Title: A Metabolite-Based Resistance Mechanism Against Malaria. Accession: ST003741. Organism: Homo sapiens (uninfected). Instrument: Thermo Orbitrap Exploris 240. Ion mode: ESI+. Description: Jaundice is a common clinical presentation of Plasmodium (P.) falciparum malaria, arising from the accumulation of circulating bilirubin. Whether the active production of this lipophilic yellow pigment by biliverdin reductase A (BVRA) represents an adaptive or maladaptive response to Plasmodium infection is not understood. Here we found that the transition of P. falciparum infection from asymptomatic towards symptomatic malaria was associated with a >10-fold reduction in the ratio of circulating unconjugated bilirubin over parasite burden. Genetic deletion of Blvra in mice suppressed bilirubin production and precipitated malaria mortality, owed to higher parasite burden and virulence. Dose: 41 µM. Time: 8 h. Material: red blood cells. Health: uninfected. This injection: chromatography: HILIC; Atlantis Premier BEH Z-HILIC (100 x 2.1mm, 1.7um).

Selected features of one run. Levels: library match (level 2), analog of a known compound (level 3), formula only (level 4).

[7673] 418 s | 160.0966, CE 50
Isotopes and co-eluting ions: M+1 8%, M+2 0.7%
strong (>30%): 160.097 [C7H14NO3+ precursor]
medium (5-30%): 88.076 [C4H10NO+]
weak (<5%): 44.049 [C2H6N+] 58.065 [C3H8N+] 73.028 100.076 102.055 [C4H8NO2+] 114.092
Result: Composition C7H14NO3+; not identified further.

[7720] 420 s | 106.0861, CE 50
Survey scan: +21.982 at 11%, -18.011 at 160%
strong (>30%): 70.065 [C4H8N+] 88.076 [C4H10NO+] 106.086 [C4H12NO2+ precursor]
medium (5-30%): 40.959 42.034 [C2H4N+] 44.049 [C2H6N+] 45.034 [C2H5O+]
Result: C4H11NO2, seen as [M+H]+. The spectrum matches Diethanolamine, OCCNCCO (MSI level 2). Belongs to Organonitrogen compounds.

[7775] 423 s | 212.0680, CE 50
strong (>30%): 58.065 [C3H8N+] 84.013 133.060
Result: Composition C8H15KNO3+; not identified further. This ion alone may not settle the call.

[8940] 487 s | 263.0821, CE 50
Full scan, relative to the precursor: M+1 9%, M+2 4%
strong (>30%): 70.998 106.977 160.967 [C3H6KO3S+] 240.726 263.083 [C8H20KN2O3S+ precursor]
Result: Composition C8H20KN2O3S+; not identified further. Class: Organic sulfonic acids and derivatives. This ion alone may not settle the call.

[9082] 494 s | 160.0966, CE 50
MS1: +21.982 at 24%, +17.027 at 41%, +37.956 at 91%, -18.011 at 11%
strong (>30%): 72.081 [C4H10N+] 100.075 [C5H10NO+] 160.097 [C7H14NO3+ precursor]
medium (5-30%): 98.860 101.071 145.892 148.035
Result: Composition C7H14NO3+; not identified further.

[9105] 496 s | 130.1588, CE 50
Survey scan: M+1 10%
strong (>30%): 57.070 [C4H9+] 130.159 [C8H20N+ precursor]
medium (5-30%): 41.038 [C3H5+] 74.096 [C4H12N+] 84.081
weak (<5%): 74.101
Result: Composition C8H20N+; not identified further. Class: Organonitrogen compounds.

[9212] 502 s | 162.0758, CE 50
strong (>30%): 60.081 [C3H10N+] 85.029 [C4H5O2+] 103.039 [C4H7O3+]
Result: Composition C6H12NO4+; not identified further.
Ranked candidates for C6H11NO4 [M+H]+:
- 5% 3-aminoadipic acid, NC(CCC(=O)O)CC(=O)O
- 4% Aminoadipate, NC(CCCC(=O)O)C(=O)O
- 4% 6-amino-4-hydroxy-6-oxohexanoic acid, NC(=O)CC(O)CCC(=O)O
- 87% not listed

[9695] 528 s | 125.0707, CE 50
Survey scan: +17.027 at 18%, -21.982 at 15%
strong (>30%): 107.060 [C6H7N2+] 125.071 [C6H9N2O+ precursor]
medium (5-30%): 51.000 80.049 [C5H6N+] 117.141
Result: C6H9N2O+; most likely C6H8N2O as [M+H]+. No structure assigned.
Ranked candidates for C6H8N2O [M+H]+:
- 7% 4-aminopyridine-3-methanol, Nc1ccncc1CO
- 4% N#CC1=C(N)CCC1O (in silico)
- 3% 1,2,3,4-tetrahydrocyclopenta[c]pyrazol-4-ol, OC1C=CC2=C1CNN2
- 86% not listed

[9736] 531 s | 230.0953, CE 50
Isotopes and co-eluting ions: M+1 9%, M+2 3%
strong (>30%): 60.081 [C3H10N+ protonated trimethylamine] 127.032 [C5H7N2S+]
medium (5-30%): 68.049 [C4H6N+] 69.057 100.022 [C4H6NS+] 186.106 [C8H16N3S+] 230.096 [C9H16N3O2S+ precursor]
weak (<5%): 67.041 86.005 [C3H4NS+] 143.027 [C5H7N2OS+]
Result: Ergothioneine, C9H15N3O2S, [M+H]+, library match (level 2). SMILES c1(CC(C(=O)[O-])[N+](C)(C)C)c[nH]c(=S)[nH]1. Belongs to Organic acids and derivatives / Carboxylic acids and derivatives.

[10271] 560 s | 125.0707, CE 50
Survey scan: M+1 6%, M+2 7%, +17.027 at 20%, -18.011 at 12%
strong (>30%): 80.049 [C5H6N+] 107.060 [C6H7N2+] 125.071 [C6H9N2O+ precursor]
Result: C6H9N2O+; most likely C6H8N2O as [M+H]+. No structure assigned.
Ranked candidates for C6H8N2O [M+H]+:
- 15% 2,4-diaminophenol, Nc1ccc(O)c(N)c1
- 3% 4-aminopyridine-3-methanol, Nc1ccncc1CO
- 82% not listed

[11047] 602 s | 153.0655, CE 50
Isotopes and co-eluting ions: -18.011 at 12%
strong (>30%): 111.055 [C5H7N2O+]
medium (5-30%): 68.050 [C4H6N+] 83.060 [C4H7N2+] 99.055 [C4H7N2O+] 109.076 [C6H9N2+] 125.071 [C6H9N2O+] 135.055 [C7H7N2O+] 153.066 [C7H9N2O2+ precursor]
Result: Composition C7H9N2O2+; not identified further.

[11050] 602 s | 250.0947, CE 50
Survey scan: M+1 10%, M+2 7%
strong (>30%): 191.082
medium (5-30%): 50.050 52.937 128.025 153.202 163.027 [C6H8KN2O+] 191.023 212.875 250.096 [C10H17KN3O2+ precursor]
Result: Composition C10H17KN3O2+; not identified further. This ion alone may not settle the call.
